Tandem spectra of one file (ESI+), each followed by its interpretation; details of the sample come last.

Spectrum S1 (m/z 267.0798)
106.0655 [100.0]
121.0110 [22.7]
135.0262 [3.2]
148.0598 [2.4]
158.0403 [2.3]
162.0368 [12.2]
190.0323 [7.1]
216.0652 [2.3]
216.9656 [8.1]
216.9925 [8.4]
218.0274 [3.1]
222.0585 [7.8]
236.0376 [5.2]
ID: Likely formula C12H14N2O3S ([M+H]+, ion C12H15N2O3S+). Confidence 0.86. Eluted at 3.0 min.
Fragment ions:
- 106.0655 C7H8N+
- 121.0110 C7H5S+
- 162.0368 C9H8NS+
- 190.0323 C10H8NOS+ (loss of C2H7NO2)
- 222.0585 C11H12NO2S+ (loss of CH3NO)
- 236.0376 C11H10NO3S+ (loss of CH5N)

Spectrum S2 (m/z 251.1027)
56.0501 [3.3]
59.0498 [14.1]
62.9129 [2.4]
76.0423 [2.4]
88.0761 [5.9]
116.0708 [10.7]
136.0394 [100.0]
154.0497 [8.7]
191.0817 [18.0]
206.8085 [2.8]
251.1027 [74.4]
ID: Composition C12H15N2O4+; not identified further. Confidence 0.98. Eluted at 4.1 min.
Fragment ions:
- 59.0498 C3H7O+
- 88.0761 C4H10NO+
- 116.0708 C5H10NO2+
- 136.0394 C7H6NO2+
- 154.0497 C7H8NO3+ (loss of C5H7NO)
- 191.0817 C10H11N2O2+ (loss of C2H4O2)
- 251.1027 C12H15N2O4+ precursor

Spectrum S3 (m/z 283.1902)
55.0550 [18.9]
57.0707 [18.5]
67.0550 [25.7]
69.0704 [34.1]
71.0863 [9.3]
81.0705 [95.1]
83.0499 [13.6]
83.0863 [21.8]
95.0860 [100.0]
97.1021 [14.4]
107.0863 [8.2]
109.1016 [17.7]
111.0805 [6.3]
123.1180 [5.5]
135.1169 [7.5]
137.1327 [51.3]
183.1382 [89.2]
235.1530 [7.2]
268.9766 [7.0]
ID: Likely formula C16H26O4 ([M+H]+, ion C16H27O4+). Confidence 0.91. Eluted at 10.3 min.
Fragment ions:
- 55.0550 C4H7+
- 57.0707 C4H9+
- 67.0550 C5H7+
- 69.0704 C5H9+
- 71.0863 C5H11+
- 81.0705 C6H9+
- 83.0499 C5H7O+
- 83.0863 C6H11+
- 95.0860 C7H11+
- 97.1021 C7H13+
- 107.0863 C8H11+
- 109.1016 C8H13+
- 111.0805 C7H11O+
- 135.1169 C10H15+
- 137.1327 C10H17+
- 183.1382 C11H19O2+

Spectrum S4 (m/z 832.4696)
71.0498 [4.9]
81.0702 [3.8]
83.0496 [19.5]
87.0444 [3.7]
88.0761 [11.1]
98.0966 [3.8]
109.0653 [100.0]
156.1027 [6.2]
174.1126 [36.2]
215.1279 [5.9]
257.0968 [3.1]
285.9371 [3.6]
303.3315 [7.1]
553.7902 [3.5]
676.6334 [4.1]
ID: Likely formula C41H69NO16 ([M+H]+, ion C41H70NO16+). Likely class: Carboxylic acids and derivatives. Confidence 0.98. Eluted at 6.1 min.
Fragment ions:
- 71.0498 C4H7O+
- 83.0496 C5H7O+
- 88.0761 C4H10NO+
- 109.0653 C7H9O+
- 156.1027 C8H14NO2+
- 174.1126 C8H16NO3+
- 215.1279 C11H19O4+

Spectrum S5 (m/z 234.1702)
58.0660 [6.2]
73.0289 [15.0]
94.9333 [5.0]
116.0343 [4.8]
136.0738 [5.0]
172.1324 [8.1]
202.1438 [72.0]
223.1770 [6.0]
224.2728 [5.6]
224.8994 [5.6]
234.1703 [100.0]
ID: Composition C11H24NO4+; not identified further. Confidence 0.98. Eluted at 0.6 min.
Fragment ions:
- 58.0660 C3H8N+
- 73.0289 C3H5O2+
- 116.0343 C4H6NO3+
- 202.1438 C10H20NO3+ (loss of CH4O)
- 234.1703 C11H24NO4+ precursor

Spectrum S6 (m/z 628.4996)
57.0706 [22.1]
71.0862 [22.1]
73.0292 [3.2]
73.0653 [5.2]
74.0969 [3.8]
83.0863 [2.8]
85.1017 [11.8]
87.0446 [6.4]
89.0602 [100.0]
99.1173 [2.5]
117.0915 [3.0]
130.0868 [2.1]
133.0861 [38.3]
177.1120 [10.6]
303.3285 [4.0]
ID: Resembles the [M+NH4]+ spectrum of Polidocanol (CCCCCCCCCCCCOCCOCCOCCOCCOCCOCCOCCOCCOCCO, m/z 600.4681); the precursor differs by +C2H4. Formula C32H66O10, [M+NH4]+. Reads as C2H4 more (chain two carbons longer, or two methyls). Treat the relationship as a lead only. Eluted at 10.9 min.
Fragment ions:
- 57.0706 C4H9+
- 71.0862 C5H11+
- 73.0653 C4H9O+
- 83.0863 C6H11+
- 85.1017 C6H13+
- 87.0446 C4H7O2+
- 89.0602 C4H9O2+
- 99.1173 C7H15+
- 117.0915 C6H13O2+
- 133.0861 C6H13O3+
- 177.1120 C8H17O4+

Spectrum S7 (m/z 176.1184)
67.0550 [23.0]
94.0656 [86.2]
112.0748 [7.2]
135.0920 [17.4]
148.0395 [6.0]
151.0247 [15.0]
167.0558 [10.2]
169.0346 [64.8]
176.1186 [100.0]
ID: Composition C10H14N3+; not identified further. Confidence 0.99. Eluted at 15.6 min.
Fragment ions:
- 67.0550 C5H7+
- 94.0656 C6H8N+ (loss of C4H6N2)
- 135.0920 C8H11N2+ (loss of C2H3N)
- 176.1186 C10H14N3+ precursor

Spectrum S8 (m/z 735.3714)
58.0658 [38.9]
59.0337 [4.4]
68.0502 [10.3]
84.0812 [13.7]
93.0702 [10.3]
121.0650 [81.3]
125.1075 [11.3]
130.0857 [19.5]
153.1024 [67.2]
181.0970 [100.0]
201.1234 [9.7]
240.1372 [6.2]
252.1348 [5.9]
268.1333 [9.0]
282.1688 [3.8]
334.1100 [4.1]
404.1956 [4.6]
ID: Likely formula C38H50N6O9 ([M+H]+, ion C38H51N6O9+). Confidence 0.95. Eluted at 9.3 min.
Fragment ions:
- 58.0658 C3H8N+
- 68.0502 C4H6N+
- 84.0812 C5H10N+
- 93.0702 C7H9+
- 121.0650 C8H9O+
- 125.1075 C7H13N2+
- 130.0857 C6H12NO2+
- 153.1024 C8H13N2O+
- 181.0970 C9H13N2O2+
- 201.1234 C9H17N2O3+
- 252.1348 C12H18N3O3+
- 268.1333 C17H18NO2+
- 334.1100 C21H12N5+

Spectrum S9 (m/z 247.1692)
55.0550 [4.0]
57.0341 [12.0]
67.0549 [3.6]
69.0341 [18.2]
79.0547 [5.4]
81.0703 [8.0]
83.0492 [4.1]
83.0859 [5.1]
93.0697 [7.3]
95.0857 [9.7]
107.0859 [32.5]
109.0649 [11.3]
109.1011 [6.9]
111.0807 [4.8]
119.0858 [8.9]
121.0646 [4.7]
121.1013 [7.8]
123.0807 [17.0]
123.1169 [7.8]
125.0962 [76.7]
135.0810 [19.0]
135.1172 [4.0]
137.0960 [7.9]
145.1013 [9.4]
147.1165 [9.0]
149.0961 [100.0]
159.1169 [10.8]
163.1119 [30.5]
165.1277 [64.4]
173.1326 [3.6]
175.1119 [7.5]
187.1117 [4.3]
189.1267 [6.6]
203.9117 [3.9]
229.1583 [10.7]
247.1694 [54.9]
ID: Composition C16H23O2+; not identified further. Possibly formed in the source. Confidence 0.99. Eluted at 11.0 min.
Fragment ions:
- 55.0550 C4H7+
- 57.0341 C3H5O+
- 69.0341 C4H5O+
- 79.0547 C6H7+
- 81.0703 C6H9+
- 83.0492 C5H7O+
- 83.0859 C6H11+
- 93.0697 C7H9+
- 95.0857 C7H11+
- 107.0859 C8H11+
- 109.0649 C7H9O+
- 109.1011 C8H13+
- 111.0807 C7H11O+
- 119.0858 C9H11+
- 121.0646 C8H9O+
- 121.1013 C9H13+
- 123.0807 C8H11O+
- 123.1169 C9H15+
- 125.0962 C8H13O+
- 135.0810 C9H11O+
- 137.0960 C9H13O+
- 145.1013 C11H13+
- 147.1165 C11H15+
- 149.0961 C10H13O+ (loss of C6H10O)
- 159.1169 C12H15+ (loss of C4H8O2)
- 163.1119 C11H15O+ (loss of C5H8O)
- 165.1277 C11H17O+ (loss of C5H6O)
- 175.1119 C12H15O+ (loss of C4H8O)
- 187.1117 C13H15O+ (loss of C3H8O)
- 189.1267 C13H17O+ (loss of C3H6O)
- 229.1583 C16H21O+ (loss of H2O)
- 247.1694 C16H23O2+ precursor

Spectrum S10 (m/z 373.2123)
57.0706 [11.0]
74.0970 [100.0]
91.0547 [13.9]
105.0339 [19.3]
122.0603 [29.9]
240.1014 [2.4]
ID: Tentative composition C21H29N2O4+. Confidence 0.60. Eluted at 6.3 min.
Fragment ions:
- 57.0706 C4H9+
- 74.0970 C4H12N+
- 91.0547 C7H7+
- 105.0339 C7H5O+
- 122.0603 C7H8NO+

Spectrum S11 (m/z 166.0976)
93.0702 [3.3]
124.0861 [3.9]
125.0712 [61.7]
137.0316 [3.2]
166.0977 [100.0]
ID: Composition C8H12N3O+; not identified further. Confidence 0.99. Eluted at 0.1 min.
Fragment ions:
- 93.0702 C7H9+ (loss of CH3N3O)
- 125.0712 C6H9N2O+ (loss of C2H3N)
- 166.0977 C8H12N3O+ precursor

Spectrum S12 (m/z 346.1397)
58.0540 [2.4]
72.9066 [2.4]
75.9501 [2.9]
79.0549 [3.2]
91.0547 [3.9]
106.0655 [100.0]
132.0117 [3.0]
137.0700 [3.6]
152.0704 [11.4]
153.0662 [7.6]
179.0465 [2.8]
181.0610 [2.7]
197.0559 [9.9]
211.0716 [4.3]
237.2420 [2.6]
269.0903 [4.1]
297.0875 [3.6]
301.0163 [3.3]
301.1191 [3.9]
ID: Tentative composition C17H20N3O5+. Confidence 0.81. Eluted at 3.0 min.
Fragment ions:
- 106.0655 C7H8N+
- 152.0704 C8H10NO2+
- 153.0662 C7H9N2O2+
- 197.0559 C8H9N2O4+
- 211.0716 C9H11N2O4+

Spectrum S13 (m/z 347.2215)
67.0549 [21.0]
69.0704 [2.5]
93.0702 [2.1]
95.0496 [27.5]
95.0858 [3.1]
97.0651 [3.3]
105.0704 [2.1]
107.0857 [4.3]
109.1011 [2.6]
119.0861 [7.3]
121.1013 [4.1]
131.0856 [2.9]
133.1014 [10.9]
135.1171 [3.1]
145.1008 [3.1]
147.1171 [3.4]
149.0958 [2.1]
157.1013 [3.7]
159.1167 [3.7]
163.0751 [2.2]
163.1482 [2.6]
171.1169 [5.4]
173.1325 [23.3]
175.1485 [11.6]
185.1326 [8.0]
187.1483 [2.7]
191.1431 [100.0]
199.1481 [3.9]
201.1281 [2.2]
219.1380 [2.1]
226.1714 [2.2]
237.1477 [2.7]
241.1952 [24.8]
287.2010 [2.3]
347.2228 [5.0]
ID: Composition C21H31O4+; not identified further. Confidence 0.99. Eluted at 9.2 min.
Fragment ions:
- 67.0549 C5H7+
- 95.0496 C6H7O+
- 107.0857 C8H11+
- 119.0861 C9H11+
- 121.1013 C9H13+
- 133.1014 C10H13+
- 171.1169 C13H15+
- 173.1325 C13H17+
- 175.1485 C13H19+
- 185.1326 C14H17+
- 191.1431 C13H19O+
- 241.1952 C18H25+
- 347.2228 C21H31O4+ precursor

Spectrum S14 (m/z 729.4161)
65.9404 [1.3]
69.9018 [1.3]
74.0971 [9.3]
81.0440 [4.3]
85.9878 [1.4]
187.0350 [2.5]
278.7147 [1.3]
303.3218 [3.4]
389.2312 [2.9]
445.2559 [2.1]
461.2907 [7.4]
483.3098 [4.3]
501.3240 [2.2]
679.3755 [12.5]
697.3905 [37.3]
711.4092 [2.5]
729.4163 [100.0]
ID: Ion C36H52F3N10O3+; neutral C36H51F3N10O3, RDBE 15; structure open. Eluted at 10.9 min.
Fragment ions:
- 74.0971 C4H12N+
- 81.0440 C4H5N2+
- 187.0350 C12H5F2+
- 445.2559 C27H35F2O3+
- 679.3755 C35H47F2N9O3+•
- 697.3905 C35H48F3N10O2+ (loss of CH4O)
- 711.4092 C36H50F3N10O2+ (loss of H2O)
- 729.4163 C36H52F3N10O3+ precursor

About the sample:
Acquired on: Q Exactive HF
Study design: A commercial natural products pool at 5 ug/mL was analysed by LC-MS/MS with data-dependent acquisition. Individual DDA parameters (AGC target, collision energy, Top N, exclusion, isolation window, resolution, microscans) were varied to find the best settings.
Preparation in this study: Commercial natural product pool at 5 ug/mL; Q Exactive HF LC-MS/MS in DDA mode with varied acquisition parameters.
Dose: 5 ug/mL
Material: commercial natural products pool
Method: DDA, apex trigger on
Title: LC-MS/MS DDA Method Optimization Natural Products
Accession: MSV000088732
